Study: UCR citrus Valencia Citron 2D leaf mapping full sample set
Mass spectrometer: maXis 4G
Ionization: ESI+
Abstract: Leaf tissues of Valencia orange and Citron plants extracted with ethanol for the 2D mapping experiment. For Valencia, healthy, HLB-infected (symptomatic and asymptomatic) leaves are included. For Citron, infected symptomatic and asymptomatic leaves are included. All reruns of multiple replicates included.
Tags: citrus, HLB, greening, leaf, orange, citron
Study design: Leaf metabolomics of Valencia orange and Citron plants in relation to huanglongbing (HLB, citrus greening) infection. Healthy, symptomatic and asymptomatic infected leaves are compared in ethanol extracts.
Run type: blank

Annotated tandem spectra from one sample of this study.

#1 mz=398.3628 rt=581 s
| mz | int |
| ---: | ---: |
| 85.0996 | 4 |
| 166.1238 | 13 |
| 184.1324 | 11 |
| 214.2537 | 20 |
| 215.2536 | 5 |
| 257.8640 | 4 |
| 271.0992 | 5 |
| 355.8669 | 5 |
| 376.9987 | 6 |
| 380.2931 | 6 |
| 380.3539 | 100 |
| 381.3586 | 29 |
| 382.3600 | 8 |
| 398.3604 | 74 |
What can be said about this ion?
Composition C24H48NO3+; not identified further. Confidence 0.93.
Peak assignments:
398.3604 C24H48NO3+ (precursor)
380.3539 C24H46NO2+ loss of H2O
214.2537 C14H32N+
184.1324 C10H18NO2+
85.0996 C6H13+

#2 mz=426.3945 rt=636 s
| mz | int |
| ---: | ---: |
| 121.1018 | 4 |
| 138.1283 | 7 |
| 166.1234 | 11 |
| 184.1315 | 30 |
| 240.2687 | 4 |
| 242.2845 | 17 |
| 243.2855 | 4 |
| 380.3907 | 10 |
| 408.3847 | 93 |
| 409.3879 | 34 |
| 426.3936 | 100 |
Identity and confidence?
Ion C26H52NO3+, likely [M+H]+ of C26H51NO3; structure open. Likely class: Fatty Acyls. Confidence 0.98.
Peak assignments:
426.3936 C26H52NO3+ (precursor)
408.3847 C26H50NO2+ loss of H2O
380.3907 C25H50NO+ loss of CH2O2
242.2845 C16H36N+
240.2687 C16H34N+
184.1315 C10H18NO2+
166.1234 C10H16NO+
138.1283 C9H16N+
Ranked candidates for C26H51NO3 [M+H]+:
CCCCCCCCCCCCCCCCNC(=O)CCCCCCCCC(=O)O (in silico) (0.18)
none of these (0.82)

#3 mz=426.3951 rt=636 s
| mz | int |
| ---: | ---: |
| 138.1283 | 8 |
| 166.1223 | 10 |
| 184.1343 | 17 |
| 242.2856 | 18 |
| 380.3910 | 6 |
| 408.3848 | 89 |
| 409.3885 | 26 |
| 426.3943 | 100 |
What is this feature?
Ion C26H52NO3+, likely [M+H]+ of C26H51NO3; structure open. Confidence 0.99.
Peak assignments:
426.3943 C26H52NO3+ (precursor)
408.3848 C26H50NO2+ loss of H2O
166.1223 C10H16NO+
138.1283 C9H16N+
Ranked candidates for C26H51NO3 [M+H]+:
CCCCCCCCCCCCCCCCNC(=O)CCCCCCCCC(=O)O (in silico) (0.18)
none of these (0.82)

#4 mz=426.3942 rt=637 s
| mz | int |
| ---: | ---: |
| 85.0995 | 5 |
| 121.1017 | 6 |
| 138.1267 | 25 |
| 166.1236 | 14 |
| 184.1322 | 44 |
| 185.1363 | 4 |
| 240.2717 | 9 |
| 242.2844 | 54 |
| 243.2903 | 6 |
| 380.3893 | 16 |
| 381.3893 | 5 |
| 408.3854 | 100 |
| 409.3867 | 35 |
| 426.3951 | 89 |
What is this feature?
Ion C26H52NO3+, likely [M+H]+ of C26H51NO3; structure open. Confidence 0.99.
Peak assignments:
426.3951 C26H52NO3+ (precursor)
408.3854 C26H50NO2+ loss of H2O
380.3893 C25H50NO+ loss of CH2O2
242.2844 C16H36N+
184.1322 C10H18NO2+
166.1236 C10H16NO+
138.1267 C9H16N+
121.1017 C9H13+
Ranked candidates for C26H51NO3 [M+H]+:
CCCCCCCCCCCCCCCCNC(=O)CCCCCCCCC(=O)O (in silico) (0.18)
none of these (0.82)
